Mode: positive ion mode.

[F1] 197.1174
55.963 [4] 82.897 [3] 84.001 [4] 100.116 [4] 107.085 [13](C8H11+ loss of C3H6O3) 121.065 [4](C8H9O+ loss of C3H8O2) 131.017 [3] 133.102 [5](C10H13+ loss of CH2O2 + H2O) 135.117 [25](C10H15+ loss of CH2O3) 161.097 [16](C11H13O+ loss of 2 H2O) 170.002 [4] 175.129 [4] 179.107 [69](C11H15O2+ loss of H2O) 197.118 [100](C11H17O3+ precursor)
ID: Tentative: Loliolide (C11H16O3, [M+H]+), C1(=O)C=C2C(C)(C)CC(O)CC2(C)O1, or a close isomer. Class: Organoheterocyclic compounds > Benzofurans. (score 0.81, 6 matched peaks). Observed at 317 s.

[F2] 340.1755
80.050 [16](C5H6N+) 95.086 [40](C7H11+) 133.102 [13](C10H13+) 140.071 [25](C7H10NO2+) 155.108 [12](C9H15O2+) 161.097 [16](C11H13O+) 166.087 [17](C9H12NO2+) 175.112 [31](C12H15O+) 179.107 [19](C11H15O2+) 202.124 [20] 203.107 [33](C13H15O2+) 205.125 [14] 207.140 [35] 234.151 [26] 262.147 [22] 280.157 [24] 294.171 [100](C16H24NO4+ loss of CH2O2) 340.176 [43](C17H26NO6+ precursor)
ID: C17H26NO6+; most likely C17H25NO6 as [M+H]+. No structure assigned. Likely class: Carboxylic acids and derivatives. (p = 0.95). Observed at 319 s.

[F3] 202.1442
83.086 [6](C6H11+) 97.101 [24](C7H13+) 105.117 [3] 107.086 [14](C8H11+ loss of C2H9NO3) 111.081 [3] 125.096 [52](C8H13O+ loss of C2H7NO2) 133.878 [3] 135.081 [13](C9H11O+ loss of CH9NO2) 142.123 [26](C8H16NO+ loss of C2H4O2) 152.108 [3] 153.092 [20](C9H13O2+ loss of CH7NO) 157.823 [3] 170.118 [100](C9H16NO2+ loss of CH4O)
ID: C10H20NO3+; most likely C10H19NO3 as [M+H]+. No structure assigned. Likely class: Fatty Acyls. (p = 0.98). Observed at 347 s.
Structure candidates for C10H19NO3 [M+H]+, most likely first: methyl 9-amino-9-oxononanoate, COC(=O)CCCCCCCC(N)=O (42%) | 10-amino-10-oxodecanoic acid, NC(=O)CCCCCCCCC(=O)O (3%) | 8-amino-3,6-dimethyl-8-oxooctanoic acid, CC(CCC(C)CC(=O)O)CC(N)=O (3%) | not listed (52%)

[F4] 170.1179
51.068 [17] 77.979 [28] 97.101 [27](C7H13+ loss of C2H3NO2) 107.085 [29](C8H11+ loss of CH5NO2) 124.863 [19] 125.096 [53](C8H13O+ loss of CH3NO) 128.992 [21] 135.081 [36](C9H11O+ loss of H2O + NH3) 142.123 [34](C8H16NO+ loss of CO) 142.993 [34] 170.118 [100](C9H16NO2+ precursor)
ID: Composition C9H16NO2+; not identified further. Possibly formed in the source. (p = 0.97). Observed at 348 s.

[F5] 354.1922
80.049 [10](C5H6N+) 88.039 [23](C3H6NO2+) 95.086 [21](C7H11+) 102.055 [8](C4H8NO2+) 140.071 [14](C7H10NO2+) 155.107 [10](C9H15O2+) 161.096 [8](C11H13O+) 166.086 [11](C9H12NO2+) 175.112 [11](C12H15O+) 202.123 [17](C13H16NO+) 203.108 [11](C13H15O2+) 205.123 [12](C13H17O2+) 230.119 [8] 234.150 [22](C14H20NO2+) 262.145 [26](C15H20NO3+ loss of C3H8O3) 294.171 [100](C16H24NO4+ loss of C2H4O2) 322.167 [9](C17H24NO5+ loss of CH4O) 354.192 [44](C18H28NO6+ precursor)
ID: C18H28NO6+; most likely C18H27NO6 as [M+H]+. No structure assigned. (p = 0.97). Observed at 352 s.
Structure candidates for C18H27NO6 [M+H]+, most likely first: COC(=O)CC1C(C(C)=CC=CC(C)C(=O)OC)CNC1C(=O)OC (in silico) (14%) | not listed (86%)

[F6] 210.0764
154.050 [100](C7H8NO3+ loss of C3H4O) 168.066 [11](C8H10NO3+ loss of C2H2O) 196.061 [55](C9H10NO4+ loss of CH2) 210.077 [59](C10H12NO4+ precursor)
ID: Composition C10H12NO4+; not identified further. (p = 0.99). Observed at 360 s.

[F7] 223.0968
53.906 [4] 70.000 [4] 78.105 [5] 92.983 [5] 100.125 [4] 109.865 [4] 115.988 [4] 116.920 [4] 149.060 [100](C9H9O2+ loss of C3H6O2) 153.852 [4] 163.076 [12](C10H11O2+ loss of C2H4O2) 178.872 [5] 190.099 [4] 199.240 [4] 212.886 [5] 223.096 [34](C12H15O4+ precursor)
ID: Composition C12H15O4+; not identified further. (p = 0.97). Observed at 373 s.

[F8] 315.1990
72.105 [5] 95.086 [17](C7H11+) 97.101 [12](C7H13+) 105.070 [8](C8H9+) 109.101 [9](C8H13+) 115.040 [4](C5H7O3+) 119.016 [9](C4H7O2S+) 119.086 [8](C9H11+) 123.117 [5](C9H15+) 131.017 [6](C5H7O2S+) 133.946 [4] 143.017 [13](C6H7O2S+) 165.092 [7](C10H13O2+) 189.165 [11](C14H21+) 236.059 [4] 249.185 [6](C16H25O2+ loss of CH6OS) 263.781 [5] 315.200 [100](C17H31O3S+ precursor)
ID: Level 4: C17H31O3S+. Observed at 379 s.

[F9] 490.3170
84.096 [5] 110.097 [69](C7H12N+) 138.852 [4] 161.838 [4] 168.110 [4] 274.958 [4] 314.993 [4] 416.318 [14](C26H42NO3+ loss of C2H2O3) 464.322 [4] 472.307 [54](C28H42NO5+ loss of H2O) 490.318 [100](C28H44NO6+ precursor)
ID: Composition C28H44NO6+; not identified further. (p = 1.00). Observed at 427 s.
Structure candidates for C28H43NO6 [M+H]+, most likely first: Borrelidin, CC1CC(C)CC(C)C(O)C(C#N)=CC=CCC(C2CCCC2C(=O)O)OC(=O)CC(O)C(C)C1 (14%) | not listed (86%)

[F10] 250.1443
53.967 [4] 91.096 [4] 97.064 [6](C6H9O+) 110.148 [4] 155.017 [4] 160.097 [4](C7H14NO3+ loss of C7H6) 190.123 [18](C12H16NO+ loss of C2H4O2) 214.835 [5] 250.144 [100](C14H20NO3+ precursor)
ID: Composition C14H20NO3+; not identified further. (p = 0.91). Observed at 434 s.

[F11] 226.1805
81.070 [21](C6H9+) 83.085 [16](C6H11+) 93.069 [6] 95.085 [16](C7H11+) 97.101 [16](C7H13+) 100.075 [10](C5H10NO+) 107.086 [13](C8H11+) 121.101 [10](C9H13+) 128.107 [6](C7H14NO+ loss of C6H10O) 142.123 [6](C8H16NO+ loss of C5H8O) 163.149 [52](C12H19+ loss of CH5NO2) 173.133 [11](C13H17+ loss of 2 H2O + NH3) 180.175 [64](C12H22N+ loss of CH2O2) 181.159 [19](C12H21O+ loss of CH3NO) 188.979 [6] 195.060 [6] 198.186 [37](C12H24NO+ loss of CO) 226.181 [100](C13H24NO2+ precursor)
ID: Composition C13H24NO2+; not identified further. (p = 1.00). Observed at 444 s.

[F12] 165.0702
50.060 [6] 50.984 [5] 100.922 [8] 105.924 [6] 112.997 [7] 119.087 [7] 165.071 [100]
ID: Unassigned. Observed at 449 s.

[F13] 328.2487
95.086 [6] 98.097 [6] 112.112 [3](C7H14N+) 123.081 [12](C8H11O+) 135.117 [4](C10H15+) 140.107 [34](C8H14NO+) 141.092 [23] 153.128 [4] 158.118 [100](C8H16NO2+) 176.129 [59](C8H18NO3+) 310.240 [4](C18H32NO3+ loss of H2O) 311.223 [9] 328.249 [46](C18H34NO4+ precursor)
ID: Level 3: C18H33NO4 | [M+H]+ | CC(C)CC1NC(=O)CCCCCCCC(C)OC(=O)CC1O or isomer. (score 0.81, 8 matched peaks). Observed at 481 s.

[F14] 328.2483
98.096 [4] 99.080 [5] 123.081 [7](C8H11O+) 128.143 [3] 135.116 [5](C10H15+) 140.107 [36](C8H14NO+) 141.092 [8] 153.127 [3] 158.118 [100](C8H16NO2+) 176.129 [91](C8H18NO3+) 310.238 [12](C18H32NO3+ loss of H2O) 328.249 [12](C18H34NO4+ precursor)
ID: [M+H]+ of C18H33NO4; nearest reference CC(C)CC1NC(=O)CCCCCCCC(C)OC(=O)CC1O, or a close isomer. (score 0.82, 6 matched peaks). Observed at 533 s.

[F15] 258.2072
59.914 [4] 95.085 [7](C7H11+) 97.101 [8](C7H13+) 98.908 [4] 150.967 [4] 154.855 [4] 163.148 [33](C12H19+ loss of C2H9NO3) 173.132 [10](C13H17+ loss of CH11NO3) 180.175 [28](C12H22N+ loss of C2H6O3) 181.159 [29](C12H21O+ loss of C2H7NO2) 198.186 [16](C12H24NO+ loss of C2H4O2) 208.170 [7](C13H22NO+ loss of CH6O2) 226.181 [100](C13H24NO2+ loss of CH4O) 227.166 [8](C13H23O3+ loss of CH5N)
ID: C14H28NO3+; most likely C14H27NO3 as [M+H]+. No structure assigned. Likely class: Fatty Acyls. (p = 0.97). Observed at 541 s.
Structure candidates for C14H27NO3 [M+H]+, most likely first: COC(=O)CCCCCCCCCCCC(N)=O (in silico) (8%) | 14-amino-14-oxotetradecanoic acid, NC(=O)CCCCCCCCCCCCC(=O)O (in silico) (3%) | not listed (89%)

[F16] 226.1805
81.070 [7](C6H9+) 83.085 [11](C6H11+) 91.054 [15](C7H7+) 95.085 [12](C7H11+) 97.101 [13](C7H13+) 100.075 [9](C5H10NO+) 107.085 [10](C8H11+) 114.091 [6](C6H12NO+) 121.101 [14](C9H13+) 163.149 [42](C12H19+ loss of CH5NO2) 173.132 [9](C13H17+ loss of 2 H2O + NH3) 180.175 [57](C12H22N+ loss of CH2O2) 181.159 [18](C12H21O+ loss of CH3NO) 198.186 [30](C12H24NO+ loss of CO) 208.169 [7](C13H22NO+ loss of H2O) 214.046 [7] 214.235 [7] 226.181 [100](C13H24NO2+ precursor)
ID: Composition C13H24NO2+; not identified further. (p = 1.00). Observed at 542 s.

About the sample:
Listed for the study as a whole: Synechococcus, environmental samples
MS platform: LTQ Orbitrap Elite
Preparation in this study: Solid-phase extraction (PPL) of dissolved organic matter; LC-MS/MS on LTQ Orbitrap Elite in positive mode.
Run details: material: algal extract; method: LTQ Orbitrap Elite, positive mode, MS2
Title: DOM Interlab-LC-MS 2021 Lab 04
Repository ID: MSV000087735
